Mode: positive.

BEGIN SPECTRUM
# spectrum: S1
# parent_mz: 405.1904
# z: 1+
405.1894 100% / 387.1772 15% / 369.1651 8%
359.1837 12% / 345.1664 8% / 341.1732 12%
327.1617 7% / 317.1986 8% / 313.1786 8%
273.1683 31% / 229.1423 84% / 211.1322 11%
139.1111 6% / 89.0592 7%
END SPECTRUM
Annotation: Ion C22H29O7+, likely [M+H]+ of C22H28O7; structure open. (p = 0.84). It comes off at 6.2 min.
Peaks:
- m/z 405.1894 C22H29O7+ precursor
- m/z 387.1772 C22H27O6+ (H2O lost)
- m/z 359.1837 C21H27O5+ (CH2O2 lost)
- m/z 341.1732 C21H25O4+ (CH2O2 + H2O lost)
- m/z 313.1786 C20H25O3+ (C2H4O4 lost)
- m/z 273.1683 C14H25O5+ (C8H4O2 lost)
- m/z 229.1423 C12H21O4+ (C10H8O3 lost)
- m/z 211.1322 C12H19O3+ (C10H10O4 lost)
- m/z 139.1111 C9H15O+
- m/z 89.0592 C4H9O2+

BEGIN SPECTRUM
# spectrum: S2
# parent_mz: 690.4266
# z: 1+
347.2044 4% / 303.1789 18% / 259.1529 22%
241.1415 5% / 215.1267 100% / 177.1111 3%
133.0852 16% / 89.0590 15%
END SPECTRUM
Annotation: Ion C31H64NO15+, likely [M+NH4]+ of C31H60O15; structure open. (p = 0.99). It comes off at 6.2 min.
Peaks:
- m/z 347.2044 C17H31O7+
- m/z 303.1789 C15H27O6+
- m/z 259.1529 C13H23O5+
- m/z 241.1415 C13H21O4+
- m/z 215.1267 C11H19O4+
- m/z 133.0852 C6H13O3+
- m/z 89.0590 C4H9O2+
Structure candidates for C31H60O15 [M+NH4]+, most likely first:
- O=C(O)CCCCCCCC(=O)OCCOCCOCCOCCOCCOCCOCCOCCOCCOCCOCCO (in silico) (0.20)
- other (0.80)

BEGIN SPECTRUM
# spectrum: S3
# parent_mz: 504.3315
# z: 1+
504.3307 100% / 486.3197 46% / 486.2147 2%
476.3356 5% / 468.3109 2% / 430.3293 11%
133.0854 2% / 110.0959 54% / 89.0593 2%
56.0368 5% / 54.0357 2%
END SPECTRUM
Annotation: The ion is C29H46NO6+. (p = 0.99). It comes off at 6.2 min.
Peaks:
- m/z 504.3307 C29H46NO6+ precursor
- m/z 486.3197 C29H44NO5+ (H2O lost)
- m/z 476.3356 C28H46NO5+ (CO lost)
- m/z 430.3293 C27H44NO3+ (C2H2O3 lost)
- m/z 110.0959 C7H12N+

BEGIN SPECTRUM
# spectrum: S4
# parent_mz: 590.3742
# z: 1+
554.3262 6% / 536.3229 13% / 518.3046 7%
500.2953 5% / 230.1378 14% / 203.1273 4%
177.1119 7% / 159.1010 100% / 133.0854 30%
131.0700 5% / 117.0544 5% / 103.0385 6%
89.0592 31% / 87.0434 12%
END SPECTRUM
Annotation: Ion C26H56NO13+, likely [M+NH4]+ of C26H52O13; structure open. Likely class: Carboxylic acids and derivatives. (p = 0.95). It comes off at 6.2 min.
Peaks:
- m/z 230.1378 C11H20NO4+
- m/z 203.1273 C10H19O4+
- m/z 177.1119 C8H17O4+
- m/z 159.1010 C8H15O3+
- m/z 133.0854 C6H13O3+
- m/z 131.0700 C6H11O3+
- m/z 117.0544 C5H9O3+
- m/z 103.0385 C4H7O3+
- m/z 89.0592 C4H9O2+
- m/z 87.0434 C4H7O2+
Structure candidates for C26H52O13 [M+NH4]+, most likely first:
- CCCCOC(=O)COCCOCCOCCOCCOCCOCCOCCOCCOCCOCCO (in silico) (0.14)
- other (0.86)

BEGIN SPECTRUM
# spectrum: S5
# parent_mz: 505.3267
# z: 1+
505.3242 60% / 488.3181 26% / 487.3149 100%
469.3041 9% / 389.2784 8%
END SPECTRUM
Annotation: The ion is C28H45N2O6+. (p = 0.95). It comes off at 6.3 min.
Peaks:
- m/z 505.3242 C28H45N2O6+ precursor
- m/z 487.3149 C28H43N2O5+ (H2O lost)
- m/z 469.3041 C28H41N2O4+ (2 H2O lost)
- m/z 389.2784 C23H37N2O3+ (C5H8O3 lost)

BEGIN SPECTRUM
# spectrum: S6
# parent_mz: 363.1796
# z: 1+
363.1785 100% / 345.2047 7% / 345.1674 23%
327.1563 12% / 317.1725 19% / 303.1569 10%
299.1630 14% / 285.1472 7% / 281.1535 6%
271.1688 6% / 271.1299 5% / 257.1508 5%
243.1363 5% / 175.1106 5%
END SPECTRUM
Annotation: Ion C20H27O6+, likely [M+H]+ of C20H26O6; structure open. (p = 0.92). It comes off at 6.3 min.
Peaks:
- m/z 363.1785 C20H27O6+ precursor
- m/z 345.1674 C20H25O5+ (H2O lost)
- m/z 317.1725 C19H25O4+ (CH2O2 lost)
- m/z 303.1569 C18H23O4+ (C2H4O2 lost)
- m/z 299.1630 C19H23O3+ (CH2O2 + H2O lost)
- m/z 285.1472 C18H21O3+ (C2H6O3 lost)
- m/z 271.1688 C18H23O2+ (C2H4O4 lost)
- m/z 243.1363 C16H19O2+ (C4H8O4 lost)
- m/z 175.1106 C12H15O+ (C8H12O5 lost)

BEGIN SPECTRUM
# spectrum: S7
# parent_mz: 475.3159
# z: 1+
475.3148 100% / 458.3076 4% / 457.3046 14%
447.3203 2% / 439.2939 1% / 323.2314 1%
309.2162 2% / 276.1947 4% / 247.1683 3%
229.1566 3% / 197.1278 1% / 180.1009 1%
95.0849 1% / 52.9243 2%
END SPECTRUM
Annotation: The ion is C27H43N2O5+. (p = 0.99). It comes off at 6.3 min.
Peaks:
- m/z 475.3148 C27H43N2O5+ precursor
- m/z 457.3046 C27H41N2O4+ (H2O lost)
- m/z 447.3203 C26H43N2O4+ (CO lost)
- m/z 439.2939 C27H39N2O3+ (2 H2O lost)
- m/z 323.2314 C18H31N2O3+ (C9H12O2 lost)
- m/z 309.2162 C17H29N2O3+ (C10H14O2 lost)
- m/z 276.1947 C17H26NO2+ (C10H17NO3 lost)
- m/z 247.1683 C16H23O2+
- m/z 229.1566 C16H21O+
- m/z 197.1278 C10H17N2O2+
- m/z 180.1009 C10H14NO2+
- m/z 95.0849 C7H11+

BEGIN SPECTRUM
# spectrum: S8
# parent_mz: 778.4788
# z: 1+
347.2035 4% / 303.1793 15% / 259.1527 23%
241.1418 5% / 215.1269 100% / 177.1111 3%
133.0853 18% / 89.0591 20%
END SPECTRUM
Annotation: Ion C35H72NO17+, likely [M+NH4]+ of C35H68O17; structure open. (p = 0.99). It comes off at 6.3 min.
Peaks:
- m/z 303.1793 C15H27O6+
- m/z 259.1527 C13H23O5+
- m/z 241.1418 C13H21O4+
- m/z 215.1269 C11H19O4+
- m/z 133.0853 C6H13O3+
- m/z 89.0591 C4H9O2+
Structure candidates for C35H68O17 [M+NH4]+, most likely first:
- O=C(O)CCCCCCCC(=O)OCCOCCOCCOCCOCCOCCOCCOCCOCCOCCOCCOCCOCCO (in silico) (0.22)
- other (0.78)

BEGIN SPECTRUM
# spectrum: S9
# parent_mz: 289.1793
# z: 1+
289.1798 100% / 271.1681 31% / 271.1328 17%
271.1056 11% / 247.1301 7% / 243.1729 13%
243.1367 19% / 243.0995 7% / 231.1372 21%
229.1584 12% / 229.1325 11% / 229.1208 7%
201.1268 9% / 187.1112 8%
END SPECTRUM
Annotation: The ion is C18H25O3+. (p = 0.99). It comes off at 6.4 min.
Peaks:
- m/z 289.1798 C18H25O3+ precursor
- m/z 271.1681 C18H23O2+ (H2O lost)
- m/z 243.1729 C17H23O+ (CH2O2 lost)
- m/z 243.1367 C16H19O2+ (C2H6O lost)
- m/z 231.1372 C15H19O2+ (C3H6O lost)
- m/z 229.1584 C16H21O+ (C2H4O2 lost)
- m/z 229.1208 C15H17O2+ (C3H8O lost)
- m/z 201.1268 C14H17O+ (C4H8O2 lost)
- m/z 187.1112 C13H15O+ (C5H10O2 lost)

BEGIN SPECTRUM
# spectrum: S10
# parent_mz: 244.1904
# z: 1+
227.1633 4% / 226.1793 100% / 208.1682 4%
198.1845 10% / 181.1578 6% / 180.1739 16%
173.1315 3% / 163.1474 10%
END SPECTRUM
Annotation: Ion C13H26NO3+, likely [M+H]+ of C13H25NO3; structure open. Likely class: Fatty Acyls. (p = 0.97). It comes off at 6.4 min.
Peaks:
- m/z 226.1793 C13H24NO2+ (H2O lost)
- m/z 208.1682 C13H22NO+ (2 H2O lost)
- m/z 198.1845 C12H24NO+ (CH2O2 lost)
- m/z 181.1578 C12H21O+ (CH5NO2 lost)
- m/z 180.1739 C12H22N+ (CH2O2 + H2O lost)
- m/z 163.1474 C12H19+ (CH7NO3 lost)
Structure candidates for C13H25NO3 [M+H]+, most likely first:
- 13-amino-13-oxotridecanoic acid, NC(=O)CCCCCCCCCCCC(=O)O (in silico) (0.21)
- other (0.79)

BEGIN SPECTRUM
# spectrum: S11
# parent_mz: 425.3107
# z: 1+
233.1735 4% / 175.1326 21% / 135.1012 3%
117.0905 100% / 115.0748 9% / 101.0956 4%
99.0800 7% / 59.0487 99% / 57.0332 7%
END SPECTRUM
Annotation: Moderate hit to PPG (7), CC(O)COC(C)COC(C)COC(C)COC(C)COC(C)COC(C)CO; C21H44O8 as [M+H]+. The formula is firmer than the structure. Class: Organic oxygen compounds / Organooxygen compounds. It comes off at 6.5 min.
Peaks:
- m/z 233.1735 C12H25O4+ (C9H20O4 lost)
- m/z 175.1326 C9H19O3+
- m/z 117.0905 C6H13O2+
- m/z 115.0748 C6H11O2+
- m/z 99.0800 C6H11O+
- m/z 59.0487 C3H7O+
- m/z 57.0332 C3H5O+

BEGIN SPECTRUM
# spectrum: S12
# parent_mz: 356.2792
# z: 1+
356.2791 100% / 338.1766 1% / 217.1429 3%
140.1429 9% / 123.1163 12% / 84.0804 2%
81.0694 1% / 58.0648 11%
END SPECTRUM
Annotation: The ion is C20H38NO4+. Likely class: Fatty Acyls. (p = 1.00). It comes off at 6.5 min.
Peaks:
- m/z 356.2791 C20H38NO4+ precursor
- m/z 217.1429 C11H21O4+ (C9H17N lost)
- m/z 140.1429 C9H18N+
- m/z 123.1163 C9H15+
- m/z 84.0804 C5H10N+
- m/z 81.0694 C6H9+
- m/z 58.0648 C3H8N+

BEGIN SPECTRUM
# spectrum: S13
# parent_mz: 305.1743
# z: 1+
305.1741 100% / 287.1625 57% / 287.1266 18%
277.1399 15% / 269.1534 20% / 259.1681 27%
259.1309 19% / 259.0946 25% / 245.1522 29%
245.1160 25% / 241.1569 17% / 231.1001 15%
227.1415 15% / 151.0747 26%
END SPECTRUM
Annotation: The ion is C18H25O4+. (p = 1.00). It comes off at 6.6 min.
Peaks:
- m/z 305.1741 C18H25O4+ precursor
- m/z 287.1625 C18H23O3+ (H2O lost)
- m/z 259.1681 C17H23O2+ (CH2O2 lost)
- m/z 259.1309 C16H19O3+ (C2H6O lost)
- m/z 245.1522 C16H21O2+ (C2H4O2 lost)
- m/z 245.1160 C15H17O3+ (C3H8O lost)
- m/z 241.1569 C17H21O+ (CH2O2 + H2O lost)
- m/z 231.1001 C14H15O3+ (C4H10O lost)
- m/z 227.1415 C16H19O+ (C2H6O3 lost)
- m/z 151.0747 C9H11O2+ (C9H14O2 lost)

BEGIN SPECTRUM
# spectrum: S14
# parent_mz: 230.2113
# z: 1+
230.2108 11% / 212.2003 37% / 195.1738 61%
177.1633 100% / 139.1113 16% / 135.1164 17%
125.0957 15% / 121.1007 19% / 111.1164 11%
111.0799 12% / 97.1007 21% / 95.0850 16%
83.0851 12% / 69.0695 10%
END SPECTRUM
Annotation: Ion C13H28NO2+, likely [M+H]+ of C13H27NO2; structure open. Likely class: Fatty Acyls. (p = 0.80). It comes off at 6.6 min.
Peaks:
- m/z 230.2108 C13H28NO2+ precursor
- m/z 212.2003 C13H26NO+ (H2O lost)
- m/z 195.1738 C13H23O+ (H2O + NH3 lost)
- m/z 177.1633 C13H21+ (2 H2O + NH3 lost)
- m/z 135.1164 C10H15+ (C3H13NO2 lost)
- m/z 125.0957 C8H13O+ (C5H15NO lost)
- m/z 121.1007 C9H13+ (C4H15NO2 lost)
- m/z 111.1164 C8H15+ (C5H13NO2 lost)
- m/z 111.0799 C7H11O+ (C6H17NO lost)
- m/z 97.1007 C7H13+ (C6H15NO2 lost)
- m/z 95.0850 C7H11+ (C6H17NO2 lost)
- m/z 83.0851 C6H11+ (C7H17NO2 lost)
- m/z 69.0695 C5H9+ (C8H19NO2 lost)
Structure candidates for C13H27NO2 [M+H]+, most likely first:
- NC(=O)CCCCCCCCCCCCO (in silico) (0.07)
- 13-amino-tridecanoic acid, NCCCCCCCCCCCCC(=O)O (0.05)
- 12-aminotridecanoic acid, CC(N)CCCCCCCCCCC(=O)O (0.05)
- other (0.83)

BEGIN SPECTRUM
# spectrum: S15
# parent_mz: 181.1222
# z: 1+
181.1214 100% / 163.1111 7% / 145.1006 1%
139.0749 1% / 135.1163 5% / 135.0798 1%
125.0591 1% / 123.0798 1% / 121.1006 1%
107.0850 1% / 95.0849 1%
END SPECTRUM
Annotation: [M+H]+, C11H16O2, CC1(C)CCCC2(C)OC(=O)C=C12, Dihydroactinidiolide [level 2]. (Benzofurans). It comes off at 6.8 min.
Peaks:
- m/z 181.1214 C11H17O2+ precursor
- m/z 163.1111 C11H15O+ (H2O lost)
- m/z 145.1006 C11H13+ (2 H2O lost)
- m/z 139.0749 C8H11O2+ (C3H6 lost)
- m/z 135.1163 C10H15+ (CH2O2 lost)
- m/z 125.0591 C7H9O2+ (C4H8 lost)
- m/z 123.0798 C8H11O+ (C3H6O lost)
- m/z 121.1006 C9H13+ (C2H4O2 lost)
- m/z 107.0850 C8H11+ (C3H6O2 lost)
- m/z 95.0849 C7H11+ (C4H6O2 lost)

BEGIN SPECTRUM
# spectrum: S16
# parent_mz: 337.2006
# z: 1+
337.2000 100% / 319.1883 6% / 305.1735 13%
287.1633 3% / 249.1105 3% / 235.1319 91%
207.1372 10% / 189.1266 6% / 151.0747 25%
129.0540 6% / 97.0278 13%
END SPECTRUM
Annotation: The ion is C19H29O5+. (p = 1.00). It comes off at 6.9 min.
Peaks:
- m/z 337.2000 C19H29O5+ precursor
- m/z 319.1883 C19H27O4+ (H2O lost)
- m/z 305.1735 C18H25O4+ (CH4O lost)
- m/z 235.1319 C14H19O3+ (C5H10O2 lost)
- m/z 207.1372 C13H19O2+ (C6H10O3 lost)
- m/z 189.1266 C13H17O+ (C6H12O4 lost)
- m/z 151.0747 C9H11O2+ (C10H18O3 lost)
- m/z 129.0540 C6H9O3+
- m/z 97.0278 C5H5O2+

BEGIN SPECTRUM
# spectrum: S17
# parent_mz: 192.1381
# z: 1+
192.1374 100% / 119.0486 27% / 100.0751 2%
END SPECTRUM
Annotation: The ion is C12H18NO+. Likely class: Benzene and substituted derivatives. (p = 1.00). It comes off at 6.9 min.
Peaks:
- m/z 192.1374 C12H18NO+ precursor
- m/z 119.0486 C8H7O+ (C4H11N lost)
- m/z 100.0751 C5H10NO+ (C7H8 lost)

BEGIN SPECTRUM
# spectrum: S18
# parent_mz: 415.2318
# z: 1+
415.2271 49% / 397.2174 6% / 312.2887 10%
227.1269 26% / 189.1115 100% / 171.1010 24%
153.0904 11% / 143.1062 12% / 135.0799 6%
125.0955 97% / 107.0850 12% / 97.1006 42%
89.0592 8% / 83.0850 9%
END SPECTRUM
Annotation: The ion is C21H35O8+. (p = 0.96). It comes off at 6.9 min.
Peaks:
- m/z 415.2271 C21H35O8+ precursor
- m/z 227.1269 C12H19O4+ (C9H16O4 lost)
- m/z 189.1115 C9H17O4+
- m/z 171.1010 C9H15O3+
- m/z 153.0904 C9H13O2+
- m/z 143.1062 C8H15O2+
- m/z 135.0799 C9H11O+
- m/z 125.0955 C8H13O+
- m/z 107.0850 C8H11+
- m/z 97.1006 C7H13+
- m/z 89.0592 C4H9O2+
- m/z 83.0850 C6H11+

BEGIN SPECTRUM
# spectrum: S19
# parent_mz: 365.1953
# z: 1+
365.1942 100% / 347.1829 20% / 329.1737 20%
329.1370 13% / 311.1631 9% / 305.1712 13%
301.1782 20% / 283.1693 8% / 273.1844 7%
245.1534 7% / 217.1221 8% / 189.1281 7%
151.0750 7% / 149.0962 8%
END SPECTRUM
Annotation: The ion is C20H29O6+. (p = 0.99). It comes off at 7.0 min.
Peaks:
- m/z 365.1942 C20H29O6+ precursor
- m/z 347.1829 C20H27O5+ (H2O lost)
- m/z 329.1737 C20H25O4+ (2 H2O lost)
- m/z 311.1631 C20H23O3+ (3 H2O lost)
- m/z 301.1782 C19H25O3+ (CH2O2 + H2O lost)
- m/z 273.1844 C18H25O2+ (C2H4O4 lost)
- m/z 245.1534 C16H21O2+ (C4H8O4 lost)
- m/z 217.1221 C14H17O2+ (C6H12O4 lost)
- m/z 151.0750 C9H11O2+
- m/z 149.0962 C10H13O+

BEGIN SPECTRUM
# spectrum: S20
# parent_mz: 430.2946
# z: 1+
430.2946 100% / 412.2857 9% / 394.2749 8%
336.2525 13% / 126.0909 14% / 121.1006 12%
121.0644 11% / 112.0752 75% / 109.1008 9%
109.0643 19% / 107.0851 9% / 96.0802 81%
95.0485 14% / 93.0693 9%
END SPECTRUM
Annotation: The ion is C26H40NO4+. (p = 1.00). It comes off at 7.0 min.
Peaks:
- m/z 430.2946 C26H40NO4+ precursor
- m/z 336.2525 C20H34NO3+ (C6H6O lost)
- m/z 126.0909 C7H12NO+
- m/z 121.1006 C9H13+
- m/z 121.0644 C8H9O+
- m/z 112.0752 C6H10NO+
- m/z 109.1008 C8H13+
- m/z 109.0643 C7H9O+
- m/z 107.0851 C8H11+
- m/z 96.0802 C6H10N+
- m/z 95.0485 C6H7O+
- m/z 93.0693 C7H9+

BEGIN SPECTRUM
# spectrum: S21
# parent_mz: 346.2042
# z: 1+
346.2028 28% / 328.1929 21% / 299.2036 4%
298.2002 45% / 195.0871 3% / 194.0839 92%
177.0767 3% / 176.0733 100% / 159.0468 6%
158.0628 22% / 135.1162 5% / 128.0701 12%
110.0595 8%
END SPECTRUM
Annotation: Best ion formula, uncertain: C17H32NO4S+. (p = 0.87). It comes off at 7.1 min.
Peaks:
- m/z 346.2028 C17H32NO4S+ precursor
- m/z 328.1929 C17H30NO3S+ (H2O lost)
- m/z 298.2002 C16H28NO4+ (CH4S lost)
- m/z 194.0839 C7H16NO3S+ (C10H16O lost)
- m/z 176.0733 C7H14NO2S+ (C10H18O2 lost)
- m/z 159.0468 C7H11O2S+ (C10H21NO2 lost)
- m/z 158.0628 C7H12NOS+ (C10H20O3 lost)
- m/z 135.1162 C10H15+
- m/z 128.0701 C6H10NO2+
- m/z 110.0595 C6H8NO+

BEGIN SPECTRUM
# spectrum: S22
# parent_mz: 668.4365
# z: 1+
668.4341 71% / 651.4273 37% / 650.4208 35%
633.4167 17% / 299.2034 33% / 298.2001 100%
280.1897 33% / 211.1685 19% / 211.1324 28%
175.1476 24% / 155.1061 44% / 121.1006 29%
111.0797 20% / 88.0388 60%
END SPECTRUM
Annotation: The ion is C36H62NO10+. (p = 0.93). It comes off at 7.2 min.
Peaks:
- m/z 668.4341 C36H62NO10+ precursor
- m/z 298.2001 C16H28NO4+
- m/z 280.1897 C16H26NO3+
- m/z 211.1685 C13H23O2+
- m/z 211.1324 C12H19O3+
- m/z 175.1476 C13H19+
- m/z 155.1061 C9H15O2+
- m/z 121.1006 C9H13+
- m/z 111.0797 C7H11O+
- m/z 88.0388 C3H6NO2+

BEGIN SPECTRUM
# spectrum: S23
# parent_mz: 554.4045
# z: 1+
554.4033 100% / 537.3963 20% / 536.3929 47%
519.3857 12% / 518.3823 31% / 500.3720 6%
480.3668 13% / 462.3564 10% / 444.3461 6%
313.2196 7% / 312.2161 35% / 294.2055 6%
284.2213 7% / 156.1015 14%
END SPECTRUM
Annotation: Ion C31H56NO7+, likely [M+H]+ of C31H55NO7; structure open. (p = 0.75). It comes off at 7.2 min.
Peaks:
- m/z 554.4033 C31H56NO7+ precursor
- m/z 536.3929 C31H54NO6+ (H2O lost)
- m/z 518.3823 C31H52NO5+ (2 H2O lost)
- m/z 500.3720 C31H50NO4+ (3 H2O lost)
- m/z 480.3668 C28H50NO5+ (C3H6O2 lost)
- m/z 462.3564 C28H48NO4+ (C3H8O3 lost)
- m/z 444.3461 C28H46NO3+ (C3H10O4 lost)
- m/z 312.2161 C17H30NO4+
- m/z 294.2055 C17H28NO3+
- m/z 284.2213 C16H30NO3+
- m/z 156.1015 C8H14NO2+

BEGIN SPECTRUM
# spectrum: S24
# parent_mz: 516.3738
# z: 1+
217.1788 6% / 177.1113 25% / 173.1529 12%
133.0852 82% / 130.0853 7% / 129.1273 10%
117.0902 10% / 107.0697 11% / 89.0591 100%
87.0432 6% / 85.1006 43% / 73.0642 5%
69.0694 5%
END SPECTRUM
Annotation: The ion is C24H54NO10+. Likely class: Organooxygen compounds. (p = 1.00). It comes off at 7.4 min.
Peaks:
- m/z 217.1788 C12H25O3+
- m/z 177.1113 C8H17O4+
- m/z 173.1529 C10H21O2+
- m/z 133.0852 C6H13O3+
- m/z 129.1273 C8H17O+
- m/z 117.0902 C6H13O2+
- m/z 107.0697 C4H11O3+
- m/z 89.0591 C4H9O2+
- m/z 87.0432 C4H7O2+
- m/z 85.1006 C6H13+
- m/z 73.0642 C4H9O+
- m/z 69.0694 C5H9+

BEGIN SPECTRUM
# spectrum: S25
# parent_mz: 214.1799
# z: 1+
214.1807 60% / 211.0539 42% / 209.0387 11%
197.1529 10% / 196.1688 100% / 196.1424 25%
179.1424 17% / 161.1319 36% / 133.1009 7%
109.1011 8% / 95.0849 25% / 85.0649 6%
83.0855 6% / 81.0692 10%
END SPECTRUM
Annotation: The ion is C12H24NO2+. (p = 0.99). It comes off at 7.5 min.
Peaks:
- m/z 214.1807 C12H24NO2+ precursor
- m/z 197.1529 C12H21O2+ (NH3 lost)
- m/z 196.1688 C12H22NO+ (H2O lost)
- m/z 179.1424 C12H19O+ (H2O + NH3 lost)
- m/z 161.1319 C12H17+ (2 H2O + NH3 lost)
- m/z 133.1009 C10H13+ (C2H11NO2 lost)
- m/z 109.1011 C8H13+ (C4H11NO2 lost)
- m/z 95.0849 C7H11+ (C5H13NO2 lost)
- m/z 85.0649 C5H9O+ (C7H15NO lost)
- m/z 83.0855 C6H11+ (C6H13NO2 lost)
- m/z 81.0692 C6H9+ (C6H15NO2 lost)
Structure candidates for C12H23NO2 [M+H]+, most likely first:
- 12-aminododec-5-enoic acid, NCCCCCCC=CCCCC(=O)O (0.36)
- other (0.64)

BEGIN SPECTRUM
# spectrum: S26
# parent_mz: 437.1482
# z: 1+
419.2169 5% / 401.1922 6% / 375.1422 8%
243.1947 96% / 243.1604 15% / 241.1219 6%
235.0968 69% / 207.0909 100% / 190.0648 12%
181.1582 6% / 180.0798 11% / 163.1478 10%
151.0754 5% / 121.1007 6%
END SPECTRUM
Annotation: [M+H]+ of C22H21ClN6O2: Losartan carboxylic acid, CCCCc1nc(Cl)c(C(=O)O)n1Cc1ccc(-c2ccccc2-c2nn[nH]n2)cc1, or an isomer much like it. (p = 0.98). It comes off at 7.5 min.
Peaks:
- m/z 241.1219 C16H17O2+ (C6H5ClN6 lost)
- m/z 235.0968 C14H11N4+
- m/z 207.0909 C14H11N2+
- m/z 190.0648 C14H8N+
- m/z 180.0798 C13H10N+
- m/z 151.0754 C9H11O2+
- m/z 121.1007 C9H13+
Structure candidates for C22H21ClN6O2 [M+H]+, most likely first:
- Losartan carboxylic acid, CCCCc1nc(Cl)c(C(=O)O)n1Cc1ccc(-c2ccccc2-c2nn[nH]n2)cc1 (0.33)
- other (0.67)

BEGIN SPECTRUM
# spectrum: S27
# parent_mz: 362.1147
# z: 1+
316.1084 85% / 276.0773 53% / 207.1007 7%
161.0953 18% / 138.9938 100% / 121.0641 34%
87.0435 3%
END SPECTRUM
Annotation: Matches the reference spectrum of bezafibrate. Formula C19H20ClNO4, ion [M+H]+, structure c1cc(OC(C)(C)C(=O)O)ccc1CCNC(=O)c1ccc(Cl)cc1. (Benzenoids / Benzene and substituted derivatives). It comes off at 7.6 min.
Peaks:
- m/z 316.1084 C18H19ClNO2+ (CH2O2 lost)
- m/z 276.0773 C15H15ClNO2+ (C4H6O2 lost)
- m/z 207.1007 C12H15O3+ (C7H6ClNO lost)
- m/z 161.0953 C11H13O+
- m/z 138.9938 C7H4ClO+
- m/z 121.0641 C8H9O+
- m/z 87.0435 C4H7O2+

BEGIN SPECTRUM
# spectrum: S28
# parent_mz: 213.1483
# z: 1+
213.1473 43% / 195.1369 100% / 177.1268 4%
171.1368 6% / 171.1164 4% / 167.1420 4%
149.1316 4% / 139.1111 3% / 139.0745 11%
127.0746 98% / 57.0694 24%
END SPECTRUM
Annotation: The ion is C12H21O3+. (p = 1.00). It comes off at 7.6 min.
Peaks:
- m/z 213.1473 C12H21O3+ precursor
- m/z 195.1369 C12H19O2+ (H2O lost)
- m/z 171.1368 C10H19O2+ (C2H2O lost)
- m/z 167.1420 C11H19O+ (CH2O2 lost)
- m/z 139.0745 C8H11O2+ (C4H10O lost)
- m/z 127.0746 C7H11O2+ (C5H10O lost)
- m/z 57.0694 C4H9+ (C8H12O3 lost)

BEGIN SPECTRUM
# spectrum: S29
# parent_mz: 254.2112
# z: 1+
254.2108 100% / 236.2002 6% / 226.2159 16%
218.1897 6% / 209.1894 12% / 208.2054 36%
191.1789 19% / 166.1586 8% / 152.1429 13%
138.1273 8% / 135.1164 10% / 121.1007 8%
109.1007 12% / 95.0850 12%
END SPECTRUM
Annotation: The ion is C15H28NO2+. (p = 0.99). It comes off at 7.7 min.
Peaks:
- m/z 254.2108 C15H28NO2+ precursor
- m/z 236.2002 C15H26NO+ (H2O lost)
- m/z 226.2159 C14H28NO+ (CO lost)
- m/z 218.1897 C15H24N+ (2 H2O lost)
- m/z 209.1894 C14H25O+ (CH3NO lost)
- m/z 208.2054 C14H26N+ (CH2O2 lost)
- m/z 191.1789 C14H23+ (CH5NO2 lost)
- m/z 166.1586 C11H20N+ (C4H8O2 lost)
- m/z 152.1429 C10H18N+ (C5H10O2 lost)
- m/z 138.1273 C9H16N+ (C6H12O2 lost)
- m/z 135.1164 C10H15+ (C5H13NO2 lost)
- m/z 121.1007 C9H13+ (C6H15NO2 lost)
- m/z 109.1007 C8H13+ (C7H15NO2 lost)
- m/z 95.0850 C7H11+ (C8H17NO2 lost)

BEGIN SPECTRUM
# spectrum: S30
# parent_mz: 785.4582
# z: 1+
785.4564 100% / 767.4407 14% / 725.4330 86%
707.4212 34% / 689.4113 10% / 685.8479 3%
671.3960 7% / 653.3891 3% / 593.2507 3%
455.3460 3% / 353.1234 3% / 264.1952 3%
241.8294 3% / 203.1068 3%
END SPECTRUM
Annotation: No annotation. It comes off at 7.7 min.

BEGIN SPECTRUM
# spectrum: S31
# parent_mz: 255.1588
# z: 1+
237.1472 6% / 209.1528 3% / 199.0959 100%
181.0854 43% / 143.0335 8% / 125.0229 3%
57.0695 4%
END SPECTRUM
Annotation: Ion C14H23O4+, likely [M+H]+ of C14H22O4; structure open. (p = 0.97). It comes off at 7.8 min.
Peaks:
- m/z 237.1472 C14H21O3+ (H2O lost)
- m/z 199.0959 C10H15O4+ (C4H8 lost)
- m/z 181.0854 C10H13O3+ (C4H10O lost)
- m/z 143.0335 C6H7O4+ (C8H16 lost)
Structure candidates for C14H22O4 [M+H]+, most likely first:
- dibutyl hex-3-ynedioate, CCCCOC(=O)CC#CCC(=O)OCCCC (0.06)
- dibutyl 2,3-dimethylidenebutanedioate, C=C(C(=C)C(=O)OCCCC)C(=O)OCCCC (0.05)
- other (0.89)

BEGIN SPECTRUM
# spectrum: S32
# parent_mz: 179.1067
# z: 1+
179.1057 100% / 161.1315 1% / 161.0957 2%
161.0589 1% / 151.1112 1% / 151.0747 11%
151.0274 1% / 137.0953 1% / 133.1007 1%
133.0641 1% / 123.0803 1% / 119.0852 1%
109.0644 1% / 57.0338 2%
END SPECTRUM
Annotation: The ion is C11H15O2+. (p = 1.00). It comes off at 7.9 min.
Peaks:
- m/z 179.1057 C11H15O2+ precursor
- m/z 161.0957 C11H13O+ (H2O lost)
- m/z 151.1112 C10H15O+ (CO lost)
- m/z 151.0747 C9H11O2+ (C2H4 lost)
- m/z 137.0953 C9H13O+ (C2H2O lost)
- m/z 133.1007 C10H13+ (CH2O2 lost)
- m/z 133.0641 C9H9O+ (C2H6O lost)
- m/z 123.0803 C8H11O+ (C3H4O lost)
- m/z 119.0852 C9H11+ (C2H4O2 lost)
- m/z 109.0644 C7H9O+ (C4H6O lost)
- m/z 57.0338 C3H5O+ (C8H10O lost)

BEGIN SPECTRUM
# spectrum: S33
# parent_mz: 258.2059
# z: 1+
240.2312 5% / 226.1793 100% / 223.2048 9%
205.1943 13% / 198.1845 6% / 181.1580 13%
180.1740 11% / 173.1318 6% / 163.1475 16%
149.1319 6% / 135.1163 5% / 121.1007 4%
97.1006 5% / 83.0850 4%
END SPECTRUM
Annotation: Ion C14H28NO3+, likely [M+H]+ of C14H27NO3; structure open. Likely class: Fatty Acyls. (p = 0.96). It comes off at 8.0 min.
Peaks:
- m/z 226.1793 C13H24NO2+ (CH4O lost)
- m/z 198.1845 C12H24NO+ (C2H4O2 lost)
- m/z 181.1580 C12H21O+ (C2H7NO2 lost)
- m/z 180.1740 C12H22N+ (C2H6O3 lost)
- m/z 173.1318 C13H17+ (CH11NO3 lost)
- m/z 163.1475 C12H19+ (C2H9NO3 lost)
- m/z 149.1319 C11H17+ (C3H11NO3 lost)
- m/z 135.1163 C10H15+ (C4H13NO3 lost)
- m/z 121.1007 C9H13+ (C5H15NO3 lost)
- m/z 97.1006 C7H13+ (C7H15NO3 lost)
- m/z 83.0850 C6H11+ (C8H17NO3 lost)
Structure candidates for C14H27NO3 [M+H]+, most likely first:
- COC(=O)CCCCCCCCCCCC(N)=O (in silico) (0.09)
- 14-amino-14-oxotetradecanoic acid, NC(=O)CCCCCCCCCCCCC(=O)O (in silico) (0.03)
- other (0.88)

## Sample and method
Source given for the study: environmental samples
MS platform: LTQ Orbitrap Elite
This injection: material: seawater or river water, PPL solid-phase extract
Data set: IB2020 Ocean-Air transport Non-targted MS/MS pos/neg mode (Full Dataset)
